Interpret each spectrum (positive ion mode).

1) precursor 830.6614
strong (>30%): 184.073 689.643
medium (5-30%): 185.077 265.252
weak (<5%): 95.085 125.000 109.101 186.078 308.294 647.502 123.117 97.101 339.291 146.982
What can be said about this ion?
The ion is C47H93NO8P+. Retention time: 4026 s.
Peak formulas, by exact mass: m/z 95.085 C7H11+ | m/z 184.073 C5H15NO4P+ | m/z 265.252 C18H33O+ | m/z 689.643 C45H85O4+

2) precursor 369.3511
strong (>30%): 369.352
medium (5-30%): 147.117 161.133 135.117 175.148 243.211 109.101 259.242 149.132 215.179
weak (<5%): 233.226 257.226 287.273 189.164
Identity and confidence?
The ion is C27H45+. Retention time: 4400 s.
Peak formulas, by exact mass: m/z 109.101 C8H13+ | m/z 135.117 C10H15+ | m/z 147.117 C11H15+ | m/z 149.132 C11H17+ | m/z 161.133 C12H17+ | m/z 175.148 C13H19+ | m/z 189.164 C14H21+ | m/z 215.179 C16H23+ | m/z 233.226 C17H29+ | m/z 243.211 C18H27+ | m/z 257.226 C19H29+ | m/z 259.242 C19H31+ | m/z 287.273 C21H35+ loss of C6H10 | m/z 369.352 C27H45+ precursor

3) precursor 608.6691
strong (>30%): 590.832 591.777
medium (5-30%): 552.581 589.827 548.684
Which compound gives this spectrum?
Unassigned. Retention time: 4231 s.

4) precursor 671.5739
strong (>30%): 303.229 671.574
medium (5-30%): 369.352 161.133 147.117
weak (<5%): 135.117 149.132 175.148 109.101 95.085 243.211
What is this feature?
[M+Na]+ of C45H76O2. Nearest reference: CE 18:2; the fit is partial. Double-bond position and branching are not determined. Retention time: 4364 s.
Peak formulas, by exact mass: m/z 161.133 C12H17+ | m/z 303.229 C18H32NaO2+ | m/z 369.352 C27H45+ | m/z 671.574 C45H76NaO2+ precursor

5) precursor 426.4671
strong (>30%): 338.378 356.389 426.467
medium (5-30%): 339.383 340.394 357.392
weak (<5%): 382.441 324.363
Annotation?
The ion is C28H60NO+. Retention time: 4093 s.
Peak formulas, by exact mass: m/z 338.378 C23H48N+ loss of C5H12O | m/z 340.394 C23H50N+ loss of C5H10O | m/z 356.389 C23H50NO+ loss of C5H10 | m/z 382.441 C26H56N+ loss of C2H4O | m/z 426.467 C28H60NO+ precursor

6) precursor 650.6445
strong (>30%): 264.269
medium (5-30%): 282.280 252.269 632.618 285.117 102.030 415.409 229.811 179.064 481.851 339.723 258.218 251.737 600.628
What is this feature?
Head-group and chain ions give ceramide: Cer 18:1;O2/24:0, C42H83NO3, [M+H]+. Retention time: 3933 s.
Peak formulas, by exact mass: m/z 252.269 C17H34N+ | m/z 264.269 C18H34N+ | m/z 282.280 C18H36NO+

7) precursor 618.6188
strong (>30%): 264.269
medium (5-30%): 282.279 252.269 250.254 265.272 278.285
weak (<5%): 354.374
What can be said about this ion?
[M+H-H2O]+ of Cer 18:1;O2/23:0, C41H81NO3 (rule-based lipid annotation). Double-bond positions are not determined. Retention time: 3882 s.
Peak formulas, by exact mass: m/z 250.254 C17H32N+ | m/z 252.269 C17H34N+ | m/z 264.269 C18H34N+ | m/z 278.285 C19H36N+ | m/z 282.279 C18H36NO+

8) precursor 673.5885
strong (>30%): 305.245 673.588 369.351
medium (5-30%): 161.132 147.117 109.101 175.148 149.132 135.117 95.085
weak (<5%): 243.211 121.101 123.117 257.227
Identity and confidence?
Likely formula C45H78O2 ([M+Na]+, ion C45H78NaO2+). Retention time: 4403 s.
Peak formulas, by exact mass: m/z 95.085 C7H11+ | m/z 109.101 C8H13+ | m/z 135.117 C10H15+ | m/z 147.117 C11H15+ | m/z 149.132 C11H17+ | m/z 161.132 C12H17+ | m/z 175.148 C13H19+ | m/z 243.211 C18H27+ | m/z 305.245 C18H34NaO2+ | m/z 369.351 C27H45+ | m/z 673.588 C45H78NaO2+ precursor

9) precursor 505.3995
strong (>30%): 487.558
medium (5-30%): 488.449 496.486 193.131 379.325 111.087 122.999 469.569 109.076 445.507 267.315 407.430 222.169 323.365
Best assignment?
Unknown. Retention time: 3967 s.

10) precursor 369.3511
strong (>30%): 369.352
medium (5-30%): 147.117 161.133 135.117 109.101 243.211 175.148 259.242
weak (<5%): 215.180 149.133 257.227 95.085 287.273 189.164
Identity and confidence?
The ion is C27H45+. Retention time: 4337 s.
Peak formulas, by exact mass: m/z 95.085 C7H11+ | m/z 109.101 C8H13+ | m/z 135.117 C10H15+ | m/z 147.117 C11H15+ | m/z 149.133 C11H17+ | m/z 161.133 C12H17+ | m/z 175.148 C13H19+ | m/z 189.164 C14H21+ | m/z 215.180 C16H23+ | m/z 243.211 C18H27+ | m/z 257.227 C19H29+ | m/z 259.242 C19H31+ | m/z 287.273 C21H35+ loss of C6H10 | m/z 369.352 C27H45+ precursor

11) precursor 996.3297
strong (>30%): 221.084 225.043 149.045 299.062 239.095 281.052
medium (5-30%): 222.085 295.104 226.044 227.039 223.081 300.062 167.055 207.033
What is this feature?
Unknown. Retention time: 4094 s.

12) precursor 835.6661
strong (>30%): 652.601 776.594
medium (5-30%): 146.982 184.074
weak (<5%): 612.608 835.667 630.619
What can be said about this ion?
Lipid SM 42:2;O2 (C47H93N2O6P, [M+Na]+); chains and positions are not fixed. Retention time: 3978 s.
Peak formulas, by exact mass: m/z 146.982 C2H5NaO4P+ | m/z 776.594 C44H84NNaO6P+ loss of C3H9N | m/z 835.667 C47H93N2NaO6P+ precursor

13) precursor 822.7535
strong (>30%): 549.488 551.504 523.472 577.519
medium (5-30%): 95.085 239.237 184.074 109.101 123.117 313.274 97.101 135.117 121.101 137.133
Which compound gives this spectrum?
[M+NH4]+ of TG 48:1, C51H96O6 (rule-based lipid annotation). Sum composition; the individual chains are not resolved. Retention time: 4236 s.
Peak formulas, by exact mass: m/z 95.085 C7H11+ | m/z 97.101 C7H13+ | m/z 109.101 C8H13+ | m/z 121.101 C9H13+ | m/z 123.117 C9H15+ | m/z 135.117 C10H15+ | m/z 137.133 C10H17+ | m/z 239.237 C16H31O+ | m/z 313.274 C19H37O3+ | m/z 523.472 C33H63O4+ | m/z 549.488 C35H65O4+ | m/z 551.504 C35H67O4+ | m/z 577.519 C37H69O4+

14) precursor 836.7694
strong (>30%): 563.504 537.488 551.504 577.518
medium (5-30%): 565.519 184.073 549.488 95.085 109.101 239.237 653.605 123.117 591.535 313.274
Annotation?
Lipid: TG 49:1 (C52H98O6, [M+NH4]+). Retention time: 4261 s.
Peak formulas, by exact mass: m/z 95.085 C7H11+ | m/z 109.101 C8H13+ | m/z 123.117 C9H15+ | m/z 239.237 C16H31O+ | m/z 313.274 C19H37O3+ | m/z 537.488 C34H65O4+ | m/z 549.488 C35H65O4+ | m/z 551.504 C35H67O4+ | m/z 563.504 C36H67O4+ | m/z 565.519 C36H69O4+ | m/z 577.518 C37H69O4+ | m/z 591.535 C38H71O4+ | m/z 653.605 C41H81O5+

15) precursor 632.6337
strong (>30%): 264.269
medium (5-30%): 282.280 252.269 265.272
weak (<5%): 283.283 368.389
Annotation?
ceramide; Cer 18:1;O2/24:0; C42H83NO3; [M+H-H2O]+. Retention time: 3932 s.
Peak formulas, by exact mass: m/z 252.269 C17H34N+ | m/z 264.269 C18H34N+ | m/z 282.280 C18H36NO+

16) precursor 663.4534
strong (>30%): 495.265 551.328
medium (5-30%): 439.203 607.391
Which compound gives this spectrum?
C42H63O4P, seen as [M+H]+. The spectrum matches Tris(2,4-di-tert-butylphenyl)phosphate, CC(C)(C)c1ccc(OP(=O)(Oc2ccc(C(C)(C)C)cc2C(C)(C)C)Oc2ccc(C(C)(C)C)cc2C(C)(C)C)c(C(C)(C)C)c1 (MSI level 2). A positional isomer or stereoisomer could give the same spectrum. Retention time: 3848 s.
Peak formulas, by exact mass: m/z 439.203 C26H32O4P+ | m/z 495.265 C30H40O4P+ | m/z 551.328 C34H48O4P+ | m/z 607.391 C38H56O4P+ loss of C4H8

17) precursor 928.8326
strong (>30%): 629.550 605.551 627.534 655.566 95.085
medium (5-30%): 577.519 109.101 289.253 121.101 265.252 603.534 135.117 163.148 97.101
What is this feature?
[M+NH4]+ of TG 56:4, C59H106O6 (rule-based lipid annotation). Retention time: 4301 s.
Peak formulas, by exact mass: m/z 95.085 C7H11+ | m/z 97.101 C7H13+ | m/z 109.101 C8H13+ | m/z 121.101 C9H13+ | m/z 135.117 C10H15+ | m/z 163.148 C12H19+ | m/z 265.252 C18H33O+ | m/z 289.253 C20H33O+ | m/z 577.519 C37H69O4+ | m/z 603.534 C39H71O4+ | m/z 605.551 C39H73O4+ | m/z 627.534 C41H71O4+ | m/z 629.550 C41H73O4+ | m/z 655.566 C43H75O4+

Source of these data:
Source: Homo sapiens
Acquired on: LTQ Orbitrap Velos
Method: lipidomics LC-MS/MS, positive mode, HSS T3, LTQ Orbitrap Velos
Treatment: mock infection (no virus)
Material: primary lung fibroblasts
Time: 0 h
Study: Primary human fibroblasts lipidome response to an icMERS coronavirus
